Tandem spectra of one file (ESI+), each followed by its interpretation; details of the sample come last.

spec = Spectrum(title="S1", precursor_mz=760.5828, charge_state="1+", mz=[184.0724,185.0737,166.0849,301.1074,620.7696,242.1594,600.8423,293.1200,121.0657,448.8755,342.1917,516.7277,311.2120,387.3292,169.0949,215.1378,237.1247,270.1089], int=[100.0,23.5,18.6,13.3,12.9,12.4,11.4,11.2,11.0,11.0,10.8,10.8,10.4,10.4,10.2,10.2,10.2,10.2], ann=["","","C9H12NO2+","","","","","","","","","","","","","","C10H22O4P+","C9H21NO6P+"])
Result: Level 3: PC 34:1 | C42H82NO8P | [M+H]+. Retention 299 s.

spec = Spectrum(title="S2", precursor_mz=788.6136, charge_state="1+", mz=[184.0719,788.6138,465.5327,606.5605,346.1631,126.0302,428.0128,440.1024,217.0896,325.0463,681.1924,605.5510,263.0360,478.2461,296.2317,412.2845,601.0897,441.0496], int=[100.0,13.4,11.1,10.5,9.7,9.5,9.3,9.0,8.7,8.7,8.7,8.5,8.4,8.4,8.2,8.1,8.1,7.9], ann=["","precursor","","","","C2H9NO3P+","","","","","","","","","C14H35NO3P+","C26H38NO3+","",""])
Result: Level 3: PC 36:1 | C44H86NO8P | [M+H]+. Sum composition; the individual chains are not resolved. Retention 304 s.

spec = Spectrum(title="S3", precursor_mz=734.5693, charge_state="1+", mz=[184.0716,688.8362,734.5654,490.7435,555.2903,248.0663,129.1052,185.0785,393.2157,494.6885,242.1468,459.8074,514.7407,250.1497,189.0822,184.1182,173.1279,133.0802], int=[100.0,14.0,11.2,10.6,10.1,8.6,8.5,8.5,8.3,8.3,8.2,8.2,8.1,7.9,7.6,7.2,7.0,6.9], ann=["","","precursor","","","C9H15NO5P+","","","C22H34O4P+","","","","","","","","",""])
Result: PC 32:0, C40H80NO8P, [M+H]+; phosphatidylcholine by its class-specific fragments. Retention 305 s.

spec = Spectrum(title="S4", precursor_mz=466.3150, charge_state="1+", mz=[337.2522,412.2823,213.1633,319.2412,201.1602,161.1286,227.1413,413.2858,225.1568,159.1174,227.1758,211.1470,215.1781,243.1759,199.1451,158.0777,209.1323,185.1311], int=[100.0,84.4,77.2,55.3,35.5,34.4,29.1,25.1,23.0,22.8,21.5,21.1,20.9,20.2,19.6,18.6,18.6,18.4], ann=["C24H33O+","C26H38NO3+ (loss of 3 H2O)","C16H21+","C24H31+","","","C16H19O+","","","C12H15+","","C16H19+","C16H23+","","","","C16H17+","C14H17+"])
Result: [M+H]+ of C26H43NO6: glycocholic acid, CC(CCC(=O)NCC(=O)O)C1CCC2C3C(O)CC4CC(O)CCC4(C)C3CC(O)C12C, or an isomer much like it. (p = 0.98). Retention 316 s.
Chance of each structure for C26H43NO6 [M+H]+: glycocholic acid, CC(CCC(=O)NCC(=O)O)C1CCC2C3C(O)CC4CC(O)CCC4(C)C3CC(O)C12C (0.44); CC(CCC(=O)NCC(=O)O)C1CCC2C3CC(O)C4CC(O)CCC4(C)C3CC(O)C12C (0.17); CC(CCC(=O)NCC(=O)O)C1CCC2C3(O)CCC4CC(O)CCC4(C)C3CC(O)C12C (0.09); not listed (0.30)

spec = Spectrum(title="S5", precursor_mz=815.6924, charge_state="1+", mz=[184.0724,185.0760,184.0266,205.1072,595.0229,656.6428,399.2107,104.1244,347.1516,186.0757,628.6046,474.2249,651.2642,205.1527,239.1154,632.6082,677.1364,194.9718], int=[100.0,14.3,12.5,11.5,10.6,10.4,9.6,8.7,8.3,8.2,7.9,7.7,7.4,7.1,6.9,6.9,6.9,6.7], ann=["","","","","","","","","","","","","","C9H21N2O3+","","","",""])
Result: SM 42:1;O2, C47H95N2O6P, [M+H]+; sphingomyelin by its class-specific fragments. Retention 335 s.

spec = Spectrum(title="S6", precursor_mz=815.6938, charge_state="1+", mz=[184.0723,185.0734,184.1209,676.6552,482.8964,305.2017,382.2241,310.2668,723.6597,601.5044,753.2898,112.0531,499.9730,551.5115,557.2407,203.0538,531.2111,553.7828], int=[100.0,13.1,11.5,11.0,10.4,9.5,9.4,9.1,8.9,8.7,8.4,8.1,8.1,8.1,8.1,8.0,8.0,8.0], ann=["","","","C44H86NO3+","","","","","","C34H70N2O4P+","","","","C34H67N2O3+","","","",""])
Result: [M+H]+ of SM 42:1;O2, C47H95N2O6P (rule-based lipid annotation). Only the total of carbons and double bonds is known. Retention 349 s.

spec = Spectrum(title="S7", precursor_mz=520.3398, charge_state="1+", mz=[184.0717,502.3283,244.2666,288.3003,339.2890,383.9136,338.2025,310.2730,185.0769,242.2400,303.2433,350.3339,393.1652,419.3595,437.1974,104.1075,226.0590,355.2140], int=[100.0,15.6,11.7,10.4,10.4,10.2,9.8,9.7,9.4,9.1,9.0,8.7,8.6,8.6,8.5,8.2,8.2,8.2], ann=["","C26H49NO6P+ (loss of H2O)","","","C21H39O3+","","","C19H36NO2+","","","","","","","","C5H14NO+","",""])
Result: lysophosphatidylcholine; LPC 18:2; C26H50NO7P; [M+H]+. Retention 363 s.

spec = Spectrum(title="S8", precursor_mz=496.3398, charge_state="1+", mz=[184.0730,104.1073,494.5660,313.2733,496.3369,185.0763,105.1106,124.9998,220.1173,314.2756,258.1048,322.3142,349.1028,201.0730,135.1245,199.0345,321.8611,180.1530], int=[100.0,27.8,10.6,9.6,9.0,8.3,7.6,5.6,5.4,5.3,5.2,5.0,4.9,4.5,4.3,4.3,4.3,4.1], ann=["","C5H14NO+","","C19H37O3+","precursor","","","C2H6O4P+","","","","","","","","C5H12O6P+","",""])
Result: Level 3: LPC 16:0 | C24H50NO7P | [M+H]+. Retention 387 s.

spec = Spectrum(title="S9", precursor_mz=788.6109, charge_state="1+", mz=[184.0721,185.0715,605.5509,125.0034,518.3264,164.9224,786.5925,605.5960,327.3441,420.2828,503.3030,266.2570,788.6003,353.3794,617.3058,349.1691,337.2589,339.2867], int=[100.0,14.9,10.3,7.6,6.4,6.1,6.0,5.9,5.8,5.6,5.5,5.1,5.1,5.0,4.9,4.8,4.6,4.6], ann=["","","","","","","","","","","","","","","","","","C21H39O3+"])
Result: phosphatidylcholine; PC 36:1; C44H86NO8P; [M+H]+. Retention 405 s.

spec = Spectrum(title="S10", precursor_mz=522.3550, charge_state="1+", mz=[184.0723,339.2860,104.1067,124.9996,258.1072,185.0750,155.0092,340.2939,352.2772,173.0180,105.1093,149.1312,247.2354,106.0479,504.3468,145.1333,308.9601], int=[100.0,21.5,18.5,7.5,6.7,6.5,6.4,3.2,3.1,2.9,2.8,2.4,2.2,2.2,2.1,2.1,2.0], ann=["","C21H39O3+","C5H14NO+","C2H6O4P+","","","C3H8O5P+","","","","","","","","","",""])
Result: [M+H]+ of LPC 18:1, C26H52NO7P (rule-based lipid annotation). Retention 407 s.

spec = Spectrum(title="S11", precursor_mz=570.3554, charge_state="1+", mz=[184.0711,104.1075,310.3138,228.2634,482.3059,481.2194,366.7360,373.1444,298.1161,288.2856,185.0775,133.0639,243.2891,357.2312,133.0854,286.3043,460.2029,417.0608], int=[100.0,20.0,13.6,12.9,12.7,12.3,11.5,11.5,11.3,11.1,11.0,10.6,10.6,10.6,10.3,10.3,10.3,10.1], ann=["","C5H14NO+","","","","","","","","","","C9H9O+","","","","","",""])
Result: [M+H]+ of LPC 22:5, C30H52NO7P (rule-based lipid annotation). Retention 409 s.

spec = Spectrum(title="S12", precursor_mz=552.3997, charge_state="1+", mz=[184.0719,286.3116,104.1063,233.0945,119.0888,207.1250,234.1004,298.3502,469.6986,409.3553,224.0634,233.0522,163.1099,371.3386,264.1303,478.3246,271.2828,129.0859], int=[100.0,24.9,19.1,15.7,15.5,13.1,11.9,11.8,11.8,11.4,11.1,11.1,10.9,10.9,10.7,10.7,10.6,10.4], ann=["","","C5H14NO+","","","C12H17NO2+•","","","","","","","","","","C24H49NO6P+ (loss of C4H10O)","",""])
Result: LPC 20:0, C28H58NO7P, [M+H]+; lysophosphatidylcholine by its class-specific fragments. Retention 487 s.

spec = Spectrum(title="S13", precursor_mz=538.3860, charge_state="1+", mz=[397.3665,398.3689,109.1010,520.5773,367.3746,286.3080,111.1185,149.1361,536.6084,216.0596,173.0196,366.3746,155.0096,478.3315,104.1090,258.2789,477.3637,172.1065], int=[100.0,37.1,23.0,19.2,17.2,15.2,15.0,13.9,13.4,11.8,11.4,10.8,9.7,9.6,9.2,9.2,8.9,8.6], ann=["C25H49O3+","","C8H13+","","","C18H40NO+","","","","","C3H10O6P+","","C3H8O5P+","","","C16H36NO+","",""])
Result: LPE 22:0, C27H56NO7P, [M+H]+; lysophosphatidylethanolamine by its class-specific fragments. Retention 501 s.

spec = Spectrum(title="S14", precursor_mz=856.7151, charge_state="1+", mz=[184.0721,854.6745,853.6719,185.0755,204.0876,856.7162,794.6116,799.5111,168.0573,797.5187,264.2696,341.1958,427.2449,469.2298,754.5300,366.1459,339.2011,471.3552], int=[100.0,11.7,11.6,11.4,11.0,8.3,8.2,7.5,7.1,7.0,6.6,6.5,5.8,5.8,5.8,5.5,5.4,5.4], ann=["","","","","","precursor","","","","","","","","","","","","C27H52O4P+"])
Result: Level 3: PC O-42:2 | C50H98NO7P | [M+H]+. Retention 520 s.

spec = Spectrum(title="S15", precursor_mz=720.5883, charge_state="1+", mz=[184.0724,683.2316,577.5200,185.0774,578.5163,308.2911,124.9981,684.2372,121.1007,321.2397,239.2306,494.5622,341.3243], int=[100.0,37.3,14.2,6.6,5.1,4.9,3.7,3.6,2.8,2.5,2.4,2.2,2.2], ann=["","","C37H69O4+","","","","","","","","","",""])
Result: ether phosphatidylcholine; PC O-32:0; C40H82NO7P; [M+H]+. Retention 547 s.

spec = Spectrum(title="S16", precursor_mz=566.4175, charge_state="1+", mz=[425.3946,426.3961,495.3000,199.0539,286.3070,109.0952,295.1924,254.2474,301.2863,149.0173,459.2871,257.1657,239.1429,280.2520,98.0983,394.4054,141.1332,191.1708], int=[100.0,23.3,18.1,17.3,17.3,15.7,13.1,11.0,10.7,10.6,10.4,10.2,9.9,9.9,9.8,9.6,9.4,9.3], ann=["C27H53O3+","","","","","","","C16H32NO+","C22H37+","","","","C17H19O+","","","C26H52NO+","",""])
Result: Lipid: LPE 24:0 (C29H60NO7P, [M+H]+). Branching and the place of the chain on the backbone are not determined. Retention 561 s.

spec = Spectrum(title="S17", precursor_mz=718.5369, charge_state="1+", mz=[577.5154,184.0732,575.5020,578.5230,497.2781,576.5044,579.5311,264.2640,438.5067,308.2945,498.2831,439.5049,314.2784,306.2783,265.2546,282.2774,577.7682,716.7963], int=[100.0,88.7,70.7,50.0,37.1,34.6,30.6,20.3,19.2,16.2,15.1,12.1,11.0,10.4,10.3,10.3,9.8,8.9], ann=["C37H69O4+","","C37H67O4+","C33H73NO4P+","","","C37H71O4+","","","C20H38NO+","","","","C20H36NO+","","C18H36NO+","",""])
Result: Composition C39H77NO8P+; not identified further. Likely class: Glycerophospholipids. (p = 0.99). Retention 621 s.

spec = Spectrum(title="S18", precursor_mz=760.5831, charge_state="1+", mz=[184.0724,758.5674,185.0755,522.6017,466.5417,104.1068,186.0756,560.4956,223.8938,757.6065,184.1128,645.4935,162.9957,757.5278,757.6583,239.0139,757.8419,206.1962], int=[100.0,11.4,10.3,6.3,5.5,5.4,4.3,4.1,3.9,3.9,3.7,3.6,3.6,3.6,3.5,3.4,3.3,3.2], ann=["","","","","","C5H14NO+","","","","","","","","","","","",""])
Result: phosphatidylcholine; PC 34:1; C42H82NO8P; [M+H]+. Retention 675 s.

spec = Spectrum(title="S19", precursor_mz=636.6286, charge_state="1+", mz=[264.2672,282.2774,265.2707,252.2650,250.2516,618.6139,266.2786,268.2979,253.2680,582.6010,280.2599,494.5585,373.1909,522.5748,493.5480,109.1056,122.1000,251.8156], int=[100.0,27.7,24.4,18.0,13.2,11.3,9.8,9.7,9.5,7.8,7.6,7.3,6.6,6.6,6.2,6.0,6.0,5.9], ann=["C18H34N+","C18H36NO+","","","C17H32N+","C41H80NO2+ (loss of H2O)","","C18H38N+","","","","","","","","","",""])
Result: Lipid: Cer 18:1;O2/23:0 (C41H81NO3, [M+H]+). Retention 741 s.

spec = Spectrum(title="S20", precursor_mz=636.6267, charge_state="1+", mz=[264.2653,265.2687,252.2659,282.2758,250.2533,283.2794,296.2816,300.3159,216.9158,573.4740,583.6110,277.1475,361.2163,264.3318,266.2785,114.0690,278.2822,252.1678], int=[100.0,32.0,23.4,16.4,13.1,8.4,7.0,6.3,6.2,6.0,5.8,5.5,5.5,5.4,5.4,5.3,5.3,5.2], ann=["","","C17H34N+","","C17H32N+","","","","","","","","","","","","C19H36N+",""])
Result: Level 3: Cer 18:1;O2/23:0 | C41H81NO3 | [M+H]+. Retention 742 s.

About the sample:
Source: Homo sapiens
Acquired on: maXis
Sample: material: cystic fibrosis sputum; dose: pH 6; treatment: culture in medium at set pH; clinical group: cystic fibrosis
Title: WinCF pH Experiment Dec 2015
Tags: Cystic Fibrosis
MassIVE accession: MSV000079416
